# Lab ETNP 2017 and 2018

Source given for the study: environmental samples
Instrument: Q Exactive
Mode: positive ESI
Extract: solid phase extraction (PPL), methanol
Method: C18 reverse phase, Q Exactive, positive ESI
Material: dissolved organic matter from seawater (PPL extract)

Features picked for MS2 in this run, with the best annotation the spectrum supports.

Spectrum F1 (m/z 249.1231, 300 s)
204.1018; 1000 <C12H14NO2+ (CH3NO lost)> | 190.0860; 686 <C11H12NO2+ (C2H5NO lost)> | 232.0965; 182 <C13H14NO3+ (NH3 lost)> | 249.1239; 124 <precursor> | 204.1382; 62 |
124.0755; 43 <C7H10NO+>
Best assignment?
C13H17N2O3+; most likely C13H16N2O3 as [M+H]+. No structure assigned. Estimated probability 0.91.
Structure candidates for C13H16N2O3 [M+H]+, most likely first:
2-(5-methoxy-1,3-dimethyl-2-oxoindol-3-yl)acetamide, COc1ccc2c(c1)C(C)(CC(N)=O)C(=O)N2C, p=0.30
other, p=0.70

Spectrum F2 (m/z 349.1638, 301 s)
349.1652; 1000 <precursor> | 331.1556; 302 <C19H23O5+ (H2O lost)> | 308.1492; 162 | 285.1486; 150 <C18H21O3+ (CH2O2 + H2O lost)> | 308.1334; 125 |
313.1437; 117 <C19H21O4+ (2 H2O lost)> | 313.1803; 115 | 303.1591; 110 <C18H23O4+ (CH2O2 lost)> | 332.1501; 99 | 159.0651; 89 <C7H11O4+>
Which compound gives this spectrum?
The ion is C19H25O6+. Estimated probability 0.97.

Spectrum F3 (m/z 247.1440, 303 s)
202.1225; 1000 <C13H16NO+ (CH3NO lost)> | 247.1442; 716 <precursor> | 230.1175; 309 <C14H16NO2+ (NH3 lost)> | 174.0912; 162 <C11H12NO+ (C3H7NO lost)> | 174.1275; 117 <C12H16N+ (C2H3NO2 lost)> |
212.1069; 80 <C14H14NO+ (H2O + NH3 lost)> | 176.1068; 54 <C11H14NO+ (C3H5NO lost)> | 188.1068; 51 <C12H14NO+ (C2H5NO lost)>
Identity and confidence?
The ion is C14H19N2O2+. Estimated probability 1.00.

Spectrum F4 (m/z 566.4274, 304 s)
566.4272; 1000 <precursor> | 548.4168; 254 <C30H54N5O4+ (H2O lost)> | 213.1962; 149 <C12H25N2O+> | 196.1691; 122 <C12H22NO+> | 326.2794; 119 <C18H36N3O2+> |
100.1122; 107 <C6H14N+> | 439.3651; 96 <C24H47N4O3+> | 114.0914; 87 <C6H12NO+> | 309.2535; 77 <C18H33N2O2+> | 209.1643; 67 <C12H21N2O+>
Annotation?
C30H56N5O5+; most likely C30H55N5O5 as [M+H]+. No structure assigned. Class: Lactams. Estimated probability 0.95.

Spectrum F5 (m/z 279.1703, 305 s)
220.1331; 1000 <C13H18NO2+ (C2H5NO lost)> | 192.1381; 466 <C12H18NO+ (C3H5NO2 lost)> | 262.1436; 447 <C15H20NO3+ (NH3 lost)> | 279.1690; 405 <precursor> | 219.0569; 342 |
237.1599; 137 <C13H21N2O2+ (C2H2O lost)> | 261.1499; 103 | 149.0233; 72 <C8H5O3+> | 243.1376; 71 | 123.0803; 57 <C8H11O+>
Which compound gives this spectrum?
The ion is C15H23N2O3+. Estimated probability 0.98.

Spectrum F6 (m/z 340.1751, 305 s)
323.1489; 1000 <C17H23O6+ (NH3 lost)> | 305.1385; 818 <C17H21O5+ (H2O + NH3 lost)> | 277.1433; 757 <C16H21O4+ (CH5NO2 lost)> | 340.1752; 396 <precursor> | 305.1743; 292 |
287.1639; 225 | 259.1331; 187 <C16H19O3+ (CH7NO3 lost)> | 287.1277; 178 <C17H19O4+ (2 H2O + NH3 lost)> | 323.1847; 149 | 299.1252; 136
What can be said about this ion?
C17H26NO6+; most likely C17H22O6 as [M+NH4]+. No structure assigned. Estimated probability 0.96.

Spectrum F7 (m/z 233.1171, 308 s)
233.1182; 1000 <precursor> | 95.0491; 858 <C6H7O+> | 187.1115; 357 <C13H15O+ (CH2O2 lost)> | 188.1069; 215 | 169.1010; 185 <C13H13+ (CH2O2 + H2O lost)> |
145.1010; 184 <C11H13+ (C3H4O3 lost)> | 216.1018; 151 | 159.1168; 145 <C12H15+ (C2H2O3 lost)> | 190.1229; 125 | 143.0857; 111 <C11H11+ (C3H6O3 lost)>
Identity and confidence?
The ion is C14H17O3+. Estimated probability 1.00.

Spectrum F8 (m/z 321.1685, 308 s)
321.1690; 1000 <precursor> | 303.1602; 177 <C18H23O4+ (H2O lost)> | 285.1486; 110 <C18H21O3+ (2 H2O lost)> | 257.1532; 85 <C17H21O2+ (CH2O2 + H2O lost)> | 243.1377; 55 <C16H19O2+ (C2H6O3 lost)> |
304.1539; 48 | 215.1430; 47 <C15H19O+> | 159.1169; 47 <C12H15+> | 275.1640; 45 <C17H23O3+ (CH2O2 lost)> | 197.1323; 44 <C15H17+>
Best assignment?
The ion is C18H25O5+. Estimated probability 1.00.
